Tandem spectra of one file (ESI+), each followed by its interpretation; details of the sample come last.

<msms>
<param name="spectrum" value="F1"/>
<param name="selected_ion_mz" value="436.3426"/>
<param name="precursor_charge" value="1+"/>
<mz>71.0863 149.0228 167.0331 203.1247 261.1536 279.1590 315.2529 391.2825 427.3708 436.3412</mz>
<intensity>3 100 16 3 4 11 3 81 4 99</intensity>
<ion>"" "C8H5O3+" "C8H7O4+" "" "" "C16H23O4+ (loss of C10H23N)" "" "C24H39O4+ (loss of C2H7N)" "" "C26H46NO4+ precursor"</ion>
</msms>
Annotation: The ion is C26H46NO4+. Class: Benzene and substituted derivatives. Estimated probability 1.00. Retention time: 5.6 min.

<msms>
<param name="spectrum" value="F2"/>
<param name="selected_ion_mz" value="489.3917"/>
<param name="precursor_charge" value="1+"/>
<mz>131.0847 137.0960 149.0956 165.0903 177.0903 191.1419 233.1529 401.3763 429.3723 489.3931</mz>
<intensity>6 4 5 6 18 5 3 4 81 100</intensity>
<ion>"C10H11+" "C9H13O+" "C10H13O+" "C10H13O2+" "C11H13O2+" "C13H19O+" "C15H21O2+" "C28H49O+ (loss of C3H4O3)" "C29H49O2+ (loss of C2H4O2)" "C31H53O4+ precursor"</ion>
</msms>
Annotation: The ion is C31H53O4+. Estimated probability 0.98. Retention time: 5.8 min.

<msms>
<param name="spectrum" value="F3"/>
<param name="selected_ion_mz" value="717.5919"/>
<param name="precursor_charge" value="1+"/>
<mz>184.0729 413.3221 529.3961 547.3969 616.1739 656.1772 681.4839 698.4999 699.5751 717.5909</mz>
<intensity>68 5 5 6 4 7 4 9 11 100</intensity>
<ion>"C5H15NO4P+" "" "" "" "" "" "" "" "C40H80N2O5P+ (loss of H2O)" "C40H82N2O6P+ precursor"</ion>
</msms>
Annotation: Lipid: SM 35:1;O2 (C40H81N2O6P, [M+H]+). Sum composition; the individual chains are not resolved. Retention time: 5.8 min.

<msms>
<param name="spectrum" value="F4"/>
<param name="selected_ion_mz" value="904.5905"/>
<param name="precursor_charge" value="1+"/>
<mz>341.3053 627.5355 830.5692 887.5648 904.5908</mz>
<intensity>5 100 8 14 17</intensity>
<ion>"C21H41O3+" "C41H71O4+" "" "C47H84O13P+ (loss of NH3)" "C47H87NO13P+ precursor"</ion>
</msms>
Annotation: Fragments are those of a phosphatidylinositol. Mass fits PI 38:4, C47H83O13P, as [M+NH4]+. Retention time: 5.9 min.

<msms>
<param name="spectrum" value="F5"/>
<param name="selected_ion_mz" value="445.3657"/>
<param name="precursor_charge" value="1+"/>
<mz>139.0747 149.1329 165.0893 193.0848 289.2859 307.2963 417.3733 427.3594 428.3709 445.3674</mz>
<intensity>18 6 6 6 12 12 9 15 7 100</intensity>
<ion>"C8H11O2+" "C11H17+" "" "C11H13O3+" "" "" "C28H49O2+ (loss of CO)" "C29H47O2+ (loss of H2O)" "" "C29H49O3+ precursor"</ion>
</msms>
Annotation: The ion is C29H49O3+. Estimated probability 0.98. Retention time: 5.9 min.

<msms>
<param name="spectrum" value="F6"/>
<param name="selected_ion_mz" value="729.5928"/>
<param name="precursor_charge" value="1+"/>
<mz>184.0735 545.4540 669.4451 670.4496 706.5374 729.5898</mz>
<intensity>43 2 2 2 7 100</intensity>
<ion>"C5H15NO4P+" "" "" "" "" "C41H82N2O6P+ precursor"</ion>
</msms>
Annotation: SM 36:2;O2, C41H81N2O6P, [M+H]+; sphingomyelin by its class-specific fragments. Retention time: 6.1 min.

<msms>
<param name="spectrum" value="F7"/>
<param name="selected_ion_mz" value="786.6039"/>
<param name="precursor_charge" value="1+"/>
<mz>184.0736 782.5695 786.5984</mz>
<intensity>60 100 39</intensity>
<ion>"C5H15NO4P+" "" "C44H85NO8P+ precursor"</ion>
</msms>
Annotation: phosphatidylcholine; PC 36:2; C44H84NO8P; [M+H]+. Retention time: 6.1 min.

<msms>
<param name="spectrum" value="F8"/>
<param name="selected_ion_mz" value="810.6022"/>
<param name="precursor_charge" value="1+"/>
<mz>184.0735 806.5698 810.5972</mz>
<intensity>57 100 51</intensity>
<ion>"C5H15NO4P+" "" "C46H85NO8P+ precursor"</ion>
</msms>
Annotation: Fragments are those of a phosphatidylcholine. Mass fits PC 38:4, C46H84NO8P, as [M+H]+. Retention time: 6.1 min.

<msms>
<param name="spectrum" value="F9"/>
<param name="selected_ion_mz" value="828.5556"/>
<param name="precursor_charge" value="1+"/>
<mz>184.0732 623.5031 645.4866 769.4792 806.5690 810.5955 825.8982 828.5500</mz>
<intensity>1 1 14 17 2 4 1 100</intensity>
<ion>"" "" "" "C43H71NaO8P+ (loss of C3H9N)" "" "" "" "C46H80NNaO8P+ precursor"</ion>
</msms>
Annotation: Ion C46H80NNaO8P+, likely [M+Na]+ of C46H80NO8P; structure open. Class: Glycerophospholipids. Estimated probability 0.90. Retention time: 6.1 min.

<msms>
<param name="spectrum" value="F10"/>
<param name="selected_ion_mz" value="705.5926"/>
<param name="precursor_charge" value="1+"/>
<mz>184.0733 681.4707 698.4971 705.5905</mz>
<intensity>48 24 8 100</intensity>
<ion>"C5H15NO4P+" "" "" "C39H82N2O6P+ precursor"</ion>
</msms>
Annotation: Lipid: SM 34:0;O2 (C39H81N2O6P, [M+H]+). Retention time: 6.2 min.

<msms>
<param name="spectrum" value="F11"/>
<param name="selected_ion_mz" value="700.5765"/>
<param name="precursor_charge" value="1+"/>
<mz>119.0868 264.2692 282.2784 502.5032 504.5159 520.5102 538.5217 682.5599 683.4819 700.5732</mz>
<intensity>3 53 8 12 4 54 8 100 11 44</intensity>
<ion>"" "C18H34N+" "C18H36NO+" "" "" "C34H66NO2+ (loss of C6H12O6)" "C34H68NO3+ (loss of C6H10O5)" "C40H76NO7+ (loss of H2O)" "" "C40H78NO8+ precursor"</ion>
</msms>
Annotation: HexCer 18:1;O2/16:0, C40H77NO8, [M+H]+; hexosylceramide by its class-specific fragments. Retention time: 6.2 min.

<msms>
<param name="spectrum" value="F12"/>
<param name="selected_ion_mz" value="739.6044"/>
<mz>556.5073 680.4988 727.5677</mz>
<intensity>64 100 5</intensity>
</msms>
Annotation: Unassigned. Retention time: 6.2 min.

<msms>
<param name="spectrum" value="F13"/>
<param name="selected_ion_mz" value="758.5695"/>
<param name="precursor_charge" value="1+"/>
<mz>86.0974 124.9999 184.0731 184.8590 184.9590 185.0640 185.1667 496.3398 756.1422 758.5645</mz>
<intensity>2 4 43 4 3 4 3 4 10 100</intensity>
<ion>"" "C2H6O4P+" "C5H15NO4P+" "" "" "" "" "C24H51NO7P+" "" "C42H81NO8P+ precursor"</ion>
</msms>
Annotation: Level 3: PC 34:2 | C42H80NO8P | [M+H]+. Retention time: 6.4 min.

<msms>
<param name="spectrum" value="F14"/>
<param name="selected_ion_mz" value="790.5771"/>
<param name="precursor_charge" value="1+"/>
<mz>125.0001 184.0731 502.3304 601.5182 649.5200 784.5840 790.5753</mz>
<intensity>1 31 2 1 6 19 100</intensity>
<ion>"" "C5H15NO4P+" "C26H49NO6P+" "" "" "" "C46H81NO7P+ precursor"</ion>
</msms>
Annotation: [M+H]+ of PC O-38:7, C46H80NO7P (rule-based lipid annotation). Retention time: 6.5 min.

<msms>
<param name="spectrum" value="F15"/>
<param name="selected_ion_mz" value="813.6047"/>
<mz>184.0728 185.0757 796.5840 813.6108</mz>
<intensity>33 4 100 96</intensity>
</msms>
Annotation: No annotation. Retention time: 6.7 min.

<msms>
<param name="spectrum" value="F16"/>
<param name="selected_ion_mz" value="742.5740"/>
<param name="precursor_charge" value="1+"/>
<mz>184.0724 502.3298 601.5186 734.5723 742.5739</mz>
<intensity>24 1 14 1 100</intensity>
<ion>"C5H15NO4P+" "" "C39H69O4+ (loss of C3H12NO3P)" "" "C42H81NO7P+ precursor"</ion>
</msms>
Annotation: [M+H]+ of PC O-34:3, C42H80NO7P (rule-based lipid annotation). Retention time: 6.7 min.

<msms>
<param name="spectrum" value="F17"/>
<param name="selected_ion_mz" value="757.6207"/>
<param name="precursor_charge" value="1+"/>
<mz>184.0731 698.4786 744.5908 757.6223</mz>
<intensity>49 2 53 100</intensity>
<ion>"C5H15NO4P+" "" "" "C43H86N2O6P+ precursor"</ion>
</msms>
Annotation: Lipid: SM 38:2;O2 (C43H85N2O6P, [M+H]+). Retention time: 6.8 min.

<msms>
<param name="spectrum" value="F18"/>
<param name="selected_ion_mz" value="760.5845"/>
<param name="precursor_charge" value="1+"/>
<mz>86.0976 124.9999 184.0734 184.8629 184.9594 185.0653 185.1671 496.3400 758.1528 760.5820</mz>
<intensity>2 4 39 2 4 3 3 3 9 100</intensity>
<ion>"" "C2H6O4P+" "C5H15NO4P+" "" "" "" "" "C24H51NO7P+" "" "C42H83NO8P+ precursor"</ion>
</msms>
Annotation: phosphatidylcholine; PC 34:1; C42H82NO8P; [M+H]+. Retention time: 6.8 min.

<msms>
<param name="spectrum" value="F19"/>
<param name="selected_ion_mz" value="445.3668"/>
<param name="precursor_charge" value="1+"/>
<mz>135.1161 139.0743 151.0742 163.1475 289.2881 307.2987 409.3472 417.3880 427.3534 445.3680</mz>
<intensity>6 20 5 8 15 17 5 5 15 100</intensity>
<ion>"C10H15+" "C8H11O2+" "C9H11O2+" "C12H19+" "C21H37+ (loss of C8H12O3)" "C21H39O+ (loss of C8H10O2)" "C29H45O+ (loss of 2 H2O)" "" "C29H47O2+ (loss of H2O)" "C29H49O3+ precursor"</ion>
</msms>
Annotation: The ion is C29H49O3+. Estimated probability 0.98. Retention time: 6.8 min.

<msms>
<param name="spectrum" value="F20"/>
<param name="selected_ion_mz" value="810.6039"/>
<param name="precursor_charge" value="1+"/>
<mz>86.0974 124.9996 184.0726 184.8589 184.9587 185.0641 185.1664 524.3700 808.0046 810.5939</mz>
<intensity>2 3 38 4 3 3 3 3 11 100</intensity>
<ion>"" "C2H6O4P+" "C5H15NO4P+" "" "" "" "" "C26H55NO7P+" "" "C46H85NO8P+ precursor"</ion>
</msms>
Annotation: Lipid: PC 38:4 (C46H84NO8P, [M+H]+). Only the total of carbons and double bonds is known. Retention time: 6.9 min.

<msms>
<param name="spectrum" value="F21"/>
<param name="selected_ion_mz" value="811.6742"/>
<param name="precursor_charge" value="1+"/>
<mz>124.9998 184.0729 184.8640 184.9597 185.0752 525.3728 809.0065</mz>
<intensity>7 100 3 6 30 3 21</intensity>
<ion>"C2H6O4P+" "C5H15NO4P+" "" "" "" "" ""</ion>
</msms>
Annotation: Level 3: SM 42:3;O2 | C47H91N2O6P | [M+H]+. Retention time: 6.9 min.

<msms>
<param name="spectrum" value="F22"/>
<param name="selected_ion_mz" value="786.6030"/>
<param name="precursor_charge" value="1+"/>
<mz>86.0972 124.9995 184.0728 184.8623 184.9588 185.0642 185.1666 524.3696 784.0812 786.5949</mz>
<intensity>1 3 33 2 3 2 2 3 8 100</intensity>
<ion>"" "C2H6O4P+" "C5H15NO4P+" "" "" "" "" "C26H55NO7P+" "" "C44H85NO8P+ precursor"</ion>
</msms>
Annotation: PC 36:2, C44H84NO8P, [M+H]+; phosphatidylcholine by its class-specific fragments. Retention time: 6.9 min.

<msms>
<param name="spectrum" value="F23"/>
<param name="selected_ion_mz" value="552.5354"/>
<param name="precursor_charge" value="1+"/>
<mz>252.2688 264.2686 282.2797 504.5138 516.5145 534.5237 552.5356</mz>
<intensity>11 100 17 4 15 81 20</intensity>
<ion>"C17H34N+" "C18H34N+" "C18H36NO+" "C34H66NO+ (loss of CH4O2)" "C35H66NO+ (loss of 2 H2O)" "C35H68NO2+ (loss of H2O)" "C35H70NO3+ precursor"</ion>
</msms>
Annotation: Level 3: Cer 18:1;O2/17:0 | C35H69NO3 | [M+H]+. Retention time: 7.2 min.

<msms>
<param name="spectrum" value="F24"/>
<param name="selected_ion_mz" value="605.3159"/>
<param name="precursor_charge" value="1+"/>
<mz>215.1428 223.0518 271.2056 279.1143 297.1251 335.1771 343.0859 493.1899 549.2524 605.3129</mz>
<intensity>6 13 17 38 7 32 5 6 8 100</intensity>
<ion>"C15H19O+" "C11H12O3P+" "C19H27O+" "" "" "" "" "" "" "C33H51O6P2+ precursor"</ion>
</msms>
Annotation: Formula C33H50O6P2, ion [M+H]+. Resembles Bis (2,4-di-tert-butylphenyl) pentaerythritol diphosphite (CC(C)(C)c1ccc(OP2OCC3(CO2)COP(Oc2ccc(C(C)(C)C)cc2C(C)(C)C)OC3)c(C(C)(C)C)c1) but not peak for peak; possibly an isomer. Retention time: 7.3 min.

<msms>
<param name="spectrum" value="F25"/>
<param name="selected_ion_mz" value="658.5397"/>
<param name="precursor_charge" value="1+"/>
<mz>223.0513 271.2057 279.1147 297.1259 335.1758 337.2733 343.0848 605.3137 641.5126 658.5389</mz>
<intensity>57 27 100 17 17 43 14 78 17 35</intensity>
<ion>"" "C19H27O+" "" "" "" "C21H37O3+" "" "" "C41H69O5+ (loss of NH3)" "C41H72NO5+ precursor"</ion>
</msms>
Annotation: diacylglycerol; DG 18:2_20:4; C41H68O5; [M+NH4]+. Retention time: 7.3 min.

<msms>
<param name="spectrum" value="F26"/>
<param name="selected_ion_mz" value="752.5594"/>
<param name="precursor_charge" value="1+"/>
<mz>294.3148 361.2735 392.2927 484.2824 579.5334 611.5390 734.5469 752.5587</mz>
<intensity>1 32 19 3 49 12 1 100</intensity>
<ion>"" "C23H37O3+" "" "C25H43NO6P+" "C37H71O4+ (loss of C6H8NO3P)" "C41H71O3+ (loss of C2H8NO4P)" "" "C43H79NO7P+ precursor"</ion>
</msms>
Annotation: [M+H]+ of PE O-38:5, C43H78NO7P. Estimated probability 0.93. Retention time: 7.3 min.

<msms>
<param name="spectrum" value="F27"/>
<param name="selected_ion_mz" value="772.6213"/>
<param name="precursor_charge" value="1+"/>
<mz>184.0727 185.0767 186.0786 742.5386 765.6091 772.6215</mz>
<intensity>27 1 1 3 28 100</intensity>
<ion>"C5H15NO4P+" "" "" "" "" "C44H87NO7P+ precursor"</ion>
</msms>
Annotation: [M+H]+ of PC O-36:2, C44H86NO7P (rule-based lipid annotation). Retention time: 7.4 min.

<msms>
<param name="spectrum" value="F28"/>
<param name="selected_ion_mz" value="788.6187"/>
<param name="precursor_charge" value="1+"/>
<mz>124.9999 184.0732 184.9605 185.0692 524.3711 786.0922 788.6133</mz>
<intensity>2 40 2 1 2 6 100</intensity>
<ion>"C2H6O4P+" "C5H15NO4P+" "" "" "" "" "C44H87NO8P+ precursor"</ion>
</msms>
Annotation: Lipid: PC 36:1 (C44H86NO8P, [M+H]+). Retention time: 7.4 min.

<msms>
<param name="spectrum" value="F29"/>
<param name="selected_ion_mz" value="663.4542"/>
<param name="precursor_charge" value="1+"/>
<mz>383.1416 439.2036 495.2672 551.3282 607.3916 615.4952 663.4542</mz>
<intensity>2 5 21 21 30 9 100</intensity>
<ion>"C22H24O4P+" "C26H32O4P+" "C30H40O4P+ (loss of C12H24)" "C34H48O4P+ (loss of C8H16)" "C38H56O4P+ (loss of C4H8)" "" "C42H64O4P+ precursor"</ion>
</msms>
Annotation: [M+H]+, C42H63O4P, CC(C)(C)c1ccc(OP(=O)(Oc2ccc(C(C)(C)C)cc2C(C)(C)C)Oc2ccc(C(C)(C)C)cc2C(C)(C)C)c(C(C)(C)C)c1, Tris(2,4-di-tert-butylphenyl)phosphate [level 2]. Belongs to Organic acids and derivatives / Organic phosphoric acids and derivatives. Retention time: 7.7 min.

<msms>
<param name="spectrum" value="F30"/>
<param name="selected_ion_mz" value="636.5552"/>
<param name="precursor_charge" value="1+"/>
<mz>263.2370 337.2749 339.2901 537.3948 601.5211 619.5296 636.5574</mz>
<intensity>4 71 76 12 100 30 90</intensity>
<ion>"" "C21H37O3+" "C21H39O3+" "" "C39H69O4+ (loss of H2O + NH3)" "C39H71O5+ (loss of NH3)" "C39H74NO5+ precursor"</ion>
</msms>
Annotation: Lipid: DG 18:1_18:2 (C39H70O5, [M+NH4]+). Retention time: 7.7 min.

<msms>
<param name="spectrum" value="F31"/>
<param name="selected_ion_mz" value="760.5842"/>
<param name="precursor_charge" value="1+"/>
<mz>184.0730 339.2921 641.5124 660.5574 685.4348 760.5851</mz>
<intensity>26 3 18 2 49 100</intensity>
<ion>"C5H15NO4P+" "" "" "C41H74NO5+ (loss of CH9O3P)" "" "C42H83NO8P+ precursor"</ion>
</msms>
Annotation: PC 34:1, C42H82NO8P, [M+H]+; phosphatidylcholine by its class-specific fragments. Retention time: 7.7 min.

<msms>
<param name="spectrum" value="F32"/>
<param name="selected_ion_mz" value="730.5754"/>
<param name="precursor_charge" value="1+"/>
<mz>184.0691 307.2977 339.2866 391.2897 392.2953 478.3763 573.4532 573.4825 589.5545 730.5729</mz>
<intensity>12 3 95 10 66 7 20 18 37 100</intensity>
<ion>"" "" "C21H39O3+" "" "" "" "" "" "C39H73O3+ (loss of C2H8NO4P)" "C41H81NO7P+ precursor"</ion>
</msms>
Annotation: The ion is C41H81NO7P+. Class: Glycerophospholipids. Estimated probability 1.00. Retention time: 7.8 min.

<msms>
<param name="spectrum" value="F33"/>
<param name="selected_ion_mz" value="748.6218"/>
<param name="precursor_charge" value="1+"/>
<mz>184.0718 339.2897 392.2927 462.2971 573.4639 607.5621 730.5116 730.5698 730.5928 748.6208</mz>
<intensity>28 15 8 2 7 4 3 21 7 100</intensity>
<ion>"C5H15NO4P+" "C21H39O3+" "" "" "C33H66O5P+ (loss of C9H21NO2)" "" "" "" "" "C42H87NO7P+ precursor"</ion>
</msms>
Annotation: ether phosphatidylcholine; PC O-34:0; C42H86NO7P; [M+H]+. Retention time: 7.8 min.

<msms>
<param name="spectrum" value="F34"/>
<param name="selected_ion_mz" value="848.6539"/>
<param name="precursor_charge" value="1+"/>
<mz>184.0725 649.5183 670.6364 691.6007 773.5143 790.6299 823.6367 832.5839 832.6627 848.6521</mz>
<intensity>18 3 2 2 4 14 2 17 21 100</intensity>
<ion>"C5H15NO4P+" "C36H74O7P+ (loss of C14H17N)" "" "" "" "" "" "" "" "C50H91NO7P+ precursor"</ion>
</msms>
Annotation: [M+H]+ of PC O-42:6, C50H90NO7P (rule-based lipid annotation). Retention time: 7.9 min.

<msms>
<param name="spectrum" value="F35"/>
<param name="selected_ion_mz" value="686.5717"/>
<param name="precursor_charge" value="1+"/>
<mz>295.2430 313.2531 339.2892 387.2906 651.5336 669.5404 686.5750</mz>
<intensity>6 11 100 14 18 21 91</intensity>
<ion>"C22H31+" "C22H33O+" "C21H39O3+" "C25H39O3+" "C43H71O4+ (loss of H2O + NH3)" "C43H73O5+ (loss of NH3)" "C43H76NO5+ precursor"</ion>
</msms>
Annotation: Head-group and chain ions give diacylglycerol: DG 18:1_22:5, C43H72O5, [M+NH4]+. Retention time: 7.9 min.

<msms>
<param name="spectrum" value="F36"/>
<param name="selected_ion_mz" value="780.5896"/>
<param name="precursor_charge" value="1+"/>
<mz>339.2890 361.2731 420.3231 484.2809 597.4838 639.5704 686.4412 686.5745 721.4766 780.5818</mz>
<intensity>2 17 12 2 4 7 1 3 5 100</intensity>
<ion>"C21H39O3+" "C23H37O3+" "" "C25H43NO6P+" "" "C43H75O3+ (loss of C2H8NO4P)" "" "" "" "C45H83NO7P+ precursor"</ion>
</msms>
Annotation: Ion C45H83NO7P+, likely [M+H]+ of C45H82NO7P; structure open. Class: Glycerophospholipids. Estimated probability 0.98. Retention time: 7.9 min.

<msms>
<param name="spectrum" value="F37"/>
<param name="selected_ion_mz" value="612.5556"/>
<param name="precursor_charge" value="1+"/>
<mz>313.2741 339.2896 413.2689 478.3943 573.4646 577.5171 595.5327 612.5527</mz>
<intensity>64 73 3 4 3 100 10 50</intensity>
<ion>"C19H37O3+" "C21H39O3+" "" "" "" "C37H69O4+ (loss of H2O + NH3)" "C37H71O5+ (loss of NH3)" "C37H74NO5+ precursor"</ion>
</msms>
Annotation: Lipid: DG 16:0_18:1 (C37H70O5, [M+NH4]+). Retention time: 8.0 min.

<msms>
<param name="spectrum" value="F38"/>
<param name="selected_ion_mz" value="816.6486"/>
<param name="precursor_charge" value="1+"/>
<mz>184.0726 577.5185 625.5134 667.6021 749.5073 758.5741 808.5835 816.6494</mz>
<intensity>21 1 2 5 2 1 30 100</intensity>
<ion>"C5H15NO4P+" "" "C34H74O7P+ (loss of C12H17NO)" "C45H79O3+ (loss of CH12NO5P)" "" "" "" "C46H91NO8P+ precursor"</ion>
</msms>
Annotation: Level 3: PC 38:1 | C46H90NO8P | [M+H]+. Retention time: 8.0 min.

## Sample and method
Sample origin: Mus musculus
Preparation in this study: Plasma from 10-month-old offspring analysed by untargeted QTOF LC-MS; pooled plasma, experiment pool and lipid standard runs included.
Material: plasma
Treatment: maternal Mediterranean diet plus BPA
Time: 10 months
Project: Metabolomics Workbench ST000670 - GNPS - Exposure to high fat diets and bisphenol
